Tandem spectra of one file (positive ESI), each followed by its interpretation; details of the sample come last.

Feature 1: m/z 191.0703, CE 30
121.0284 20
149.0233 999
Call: The ion is C11H11O3+. (p = 0.99). Elutes at 12.3 min.
Peak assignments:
149.0233: C8H5O3+ (loss of C3H6)
Chance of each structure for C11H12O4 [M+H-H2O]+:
2-propoxycarbonylbenzoic acid, CCCOC(=O)c1ccccc1C(=O)O (40%)
none of these (60%)

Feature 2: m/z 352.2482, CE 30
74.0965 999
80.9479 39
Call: The ion is C20H34NO4+. (p = 0.92). Elutes at 12.3 min.
Peak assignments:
74.0965: C4H12N+

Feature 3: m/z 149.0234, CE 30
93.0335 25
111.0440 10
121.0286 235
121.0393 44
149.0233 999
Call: The ion is C8H5O3+. (p = 1.00). Elutes at 12.3 min.
Peak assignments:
149.0233: precursor
121.0286: C7H5O2+ (loss of CO)
93.0335: C6H5O+ (loss of C2O2)

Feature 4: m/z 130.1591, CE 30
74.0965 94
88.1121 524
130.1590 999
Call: The ion is C8H20N+. Likely class: Organonitrogen compounds. (p = 1.00). Elutes at 12.3 min.
Peak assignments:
130.1590: precursor
88.1121: C5H14N+ (loss of C3H6)
74.0965: C4H12N+ (loss of C4H8)

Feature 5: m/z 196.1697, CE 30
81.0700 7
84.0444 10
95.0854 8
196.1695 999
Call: The ion is C12H22NO+. (p = 1.00). Elutes at 12.3 min.
Peak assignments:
196.1695: precursor
95.0854: C7H11+
84.0444: C4H6NO+
81.0700: C6H9+

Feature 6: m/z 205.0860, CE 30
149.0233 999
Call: The ion is C12H13O3+. (p = 0.99). Elutes at 12.3 min.
Peak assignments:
149.0233: C8H5O3+ (loss of C4H8)

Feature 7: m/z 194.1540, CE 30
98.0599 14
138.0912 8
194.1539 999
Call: The ion is C12H20NO+. (p = 0.98). Elutes at 12.3 min.
Peak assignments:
194.1539: precursor
138.0912: C8H12NO+ (loss of C4H8)
98.0599: C5H8NO+ (loss of C7H12)

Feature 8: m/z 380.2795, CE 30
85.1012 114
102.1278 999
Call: The ion is C22H38NO4+. (p = 0.92). Elutes at 12.3 min.
Peak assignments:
102.1278: C6H16N+
85.1012: C6H13+

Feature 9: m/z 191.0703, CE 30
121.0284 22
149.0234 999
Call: The ion is C11H11O3+. (p = 0.99). Elutes at 12.3 min.
Peak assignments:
149.0234: C8H5O3+ (loss of C3H6)
Chance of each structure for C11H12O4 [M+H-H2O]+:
2-propoxycarbonylbenzoic acid, CCCOC(=O)c1ccccc1C(=O)O (40%)
none of these (60%)

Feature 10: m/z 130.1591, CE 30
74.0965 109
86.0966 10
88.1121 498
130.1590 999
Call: The ion is C8H20N+. Likely class: Organonitrogen compounds. (p = 1.00). Elutes at 12.3 min.
Peak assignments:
130.1590: precursor
88.1121: C5H14N+ (loss of C3H6)
74.0965: C4H12N+ (loss of C4H8)

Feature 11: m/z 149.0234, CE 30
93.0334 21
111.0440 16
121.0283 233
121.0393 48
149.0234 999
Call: The ion is C8H5O3+. (p = 1.00). Elutes at 12.3 min.
Peak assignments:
149.0234: precursor
121.0283: C7H5O2+ (loss of CO)
93.0334: C6H5O+ (loss of C2O2)

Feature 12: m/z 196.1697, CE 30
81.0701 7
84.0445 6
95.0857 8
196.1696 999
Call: The ion is C12H22NO+. (p = 1.00). Elutes at 12.3 min.
Peak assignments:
196.1696: precursor
95.0857: C7H11+
84.0445: C4H6NO+
81.0701: C6H9+

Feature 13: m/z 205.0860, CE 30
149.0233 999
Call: The ion is C12H13O3+. (p = 0.97). Elutes at 12.3 min.
Peak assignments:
149.0233: C8H5O3+ (loss of C4H8)

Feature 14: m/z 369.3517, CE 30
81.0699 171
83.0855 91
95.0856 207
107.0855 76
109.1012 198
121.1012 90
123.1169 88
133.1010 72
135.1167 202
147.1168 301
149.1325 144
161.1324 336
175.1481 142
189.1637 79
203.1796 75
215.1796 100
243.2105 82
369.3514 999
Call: The ion is C27H45+. Likely class: Steroids and steroid derivatives. (p = 1.00). Elutes at 12.3 min.
Peak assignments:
369.3514: precursor
243.2105: C18H27+
215.1796: C16H23+
203.1796: C15H23+
189.1637: C14H21+
175.1481: C13H19+
161.1324: C12H17+
149.1325: C11H17+
147.1168: C11H15+
135.1167: C10H15+
133.1010: C10H13+
123.1169: C9H15+
121.1012: C9H13+
109.1012: C8H13+
107.0855: C8H11+
95.0856: C7H11+
83.0855: C6H11+
81.0699: C6H9+

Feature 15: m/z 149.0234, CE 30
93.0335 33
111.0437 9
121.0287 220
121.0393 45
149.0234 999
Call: The ion is C8H5O3+. (p = 1.00). Elutes at 12.4 min.
Peak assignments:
149.0234: precursor
121.0287: C7H5O2+ (loss of CO)
93.0335: C6H5O+ (loss of C2O2)

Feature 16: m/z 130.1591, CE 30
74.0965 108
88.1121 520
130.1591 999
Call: The ion is C8H20N+. Likely class: Organonitrogen compounds. (p = 1.00). Elutes at 12.4 min.
Peak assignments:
130.1591: precursor
88.1121: C5H14N+ (loss of C3H6)
74.0965: C4H12N+ (loss of C4H8)

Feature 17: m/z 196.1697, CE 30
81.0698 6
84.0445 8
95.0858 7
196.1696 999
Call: The ion is C12H22NO+. (p = 1.00). Elutes at 12.4 min.
Peak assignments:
196.1696: precursor
95.0858: C7H11+
84.0445: C4H6NO+
81.0698: C6H9+

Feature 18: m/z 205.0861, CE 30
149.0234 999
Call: The ion is C12H13O3+. (p = 0.98). Elutes at 12.4 min.
Peak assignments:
149.0234: C8H5O3+ (loss of C4H8)

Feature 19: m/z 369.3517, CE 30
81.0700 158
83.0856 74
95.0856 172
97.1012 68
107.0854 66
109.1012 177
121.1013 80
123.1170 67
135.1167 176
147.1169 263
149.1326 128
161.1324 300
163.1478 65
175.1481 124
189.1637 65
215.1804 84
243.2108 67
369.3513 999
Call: The ion is C27H45+. Likely class: Steroids and steroid derivatives. (p = 1.00). Elutes at 12.4 min.
Peak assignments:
369.3513: precursor
243.2108: C18H27+
189.1637: C14H21+
175.1481: C13H19+
163.1478: C12H19+
161.1324: C12H17+
149.1326: C11H17+
147.1169: C11H15+
135.1167: C10H15+
123.1170: C9H15+
121.1013: C9H13+
109.1012: C8H13+
107.0854: C8H11+
97.1012: C7H13+
95.0856: C7H11+
83.0856: C6H11+
81.0700: C6H9+

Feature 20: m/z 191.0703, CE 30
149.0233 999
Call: The ion is C11H11O3+. (p = 0.99). Elutes at 12.4 min.
Peak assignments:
149.0233: C8H5O3+ (loss of C3H6)
Chance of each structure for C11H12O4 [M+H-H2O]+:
2-propoxycarbonylbenzoic acid, CCCOC(=O)c1ccccc1C(=O)O (40%)
none of these (60%)

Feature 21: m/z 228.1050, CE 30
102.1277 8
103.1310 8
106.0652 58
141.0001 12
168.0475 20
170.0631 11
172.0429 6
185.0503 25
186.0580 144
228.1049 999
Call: Ion C11H18NO2S+; neutral C11H17NO2S, RDBE 4; structure open. Elutes at 12.4 min.
Peak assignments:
228.1049: precursor
186.0580: C8H12NO2S+ (loss of C3H6)
185.0503: C8H11NO2S+•
172.0429: C7H10NO2S+ (loss of C4H8)
170.0631: C8H12NOS+ (loss of C3H6O)
168.0475: C8H10NOS+ (loss of C3H8O)
141.0001: C6H5O2S+ (loss of C5H13N)
106.0652: C7H8N+

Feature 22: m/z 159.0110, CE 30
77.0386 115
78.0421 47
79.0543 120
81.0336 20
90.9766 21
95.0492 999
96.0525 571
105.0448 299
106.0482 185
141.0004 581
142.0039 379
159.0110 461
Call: Benzenesulfonic acid, O=S(=O)(O)c1ccccc1; C6H6O3S, [M+H]+. No standard was run. Likely class: Benzene and substituted derivatives. (p = 0.96). Elutes at 12.4 min.
Peak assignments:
159.0110: precursor
141.0004: C6H5O2S+ (loss of H2O)
95.0492: C6H7O+ (loss of O2S)
79.0543: C6H7+ (loss of SO3)
77.0386: C6H5+ phenyl
Chance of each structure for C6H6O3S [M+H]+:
Benzenesulfonic acid, O=S(=O)(O)c1ccccc1 (96%)
none of these (4%)

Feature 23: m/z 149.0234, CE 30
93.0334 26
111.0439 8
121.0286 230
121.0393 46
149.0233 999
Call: The ion is C8H5O3+. (p = 1.00). Elutes at 12.4 min.
Peak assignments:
149.0233: precursor
121.0286: C7H5O2+ (loss of CO)
93.0334: C6H5O+ (loss of C2O2)

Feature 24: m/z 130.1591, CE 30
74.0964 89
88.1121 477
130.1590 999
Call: The ion is C8H20N+. Likely class: Organonitrogen compounds. (p = 1.00). Elutes at 12.4 min.
Peak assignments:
130.1590: precursor
88.1121: C5H14N+ (loss of C3H6)
74.0964: C4H12N+ (loss of C4H8)

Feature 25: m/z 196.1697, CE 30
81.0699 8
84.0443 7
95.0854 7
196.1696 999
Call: The ion is C12H22NO+. (p = 1.00). Elutes at 12.4 min.
Peak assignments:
196.1696: precursor
95.0854: C7H11+
84.0443: C4H6NO+
81.0699: C6H9+

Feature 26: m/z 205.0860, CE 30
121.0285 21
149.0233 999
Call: The ion is C12H13O3+. (p = 1.00). Elutes at 12.4 min.
Peak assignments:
149.0233: C8H5O3+ (loss of C4H8)

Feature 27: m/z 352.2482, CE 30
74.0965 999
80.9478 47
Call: The ion is C20H34NO4+. (p = 0.91). Elutes at 12.4 min.
Peak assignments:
74.0965: C4H12N+

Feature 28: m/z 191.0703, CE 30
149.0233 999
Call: The ion is C11H11O3+. (p = 0.99). Elutes at 12.4 min.
Peak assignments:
149.0233: C8H5O3+ (loss of C3H6)
Chance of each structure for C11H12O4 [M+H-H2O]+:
2-propoxycarbonylbenzoic acid, CCCOC(=O)c1ccccc1C(=O)O (40%)
none of these (60%)

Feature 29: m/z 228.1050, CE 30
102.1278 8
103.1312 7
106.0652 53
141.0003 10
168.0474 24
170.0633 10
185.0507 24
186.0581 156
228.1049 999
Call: Formula C11H17NO2S ([M+H]+), rings plus double bonds: 4. No structure assigned. Elutes at 12.4 min.
Peak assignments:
228.1049: precursor
186.0581: C8H12NO2S+ (loss of C3H6)
185.0507: C8H11NO2S+•
170.0633: C8H12NOS+ (loss of C3H6O)
168.0474: C8H10NOS+ (loss of C3H8O)
141.0003: C6H5O2S+ (loss of C5H13N)
106.0652: C7H8N+

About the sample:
Species: Homo sapiens
Instrument: Thermo Q Exactive HF hybrid Orbitrap
Sample metadata: method: reversed phase C18, positive mode; treatment: fatty acid supplementation; genotype: HADHA knockout; mass range: lowmz; time: 6 days; material: iPSC-derived cardiomyocytes
Study: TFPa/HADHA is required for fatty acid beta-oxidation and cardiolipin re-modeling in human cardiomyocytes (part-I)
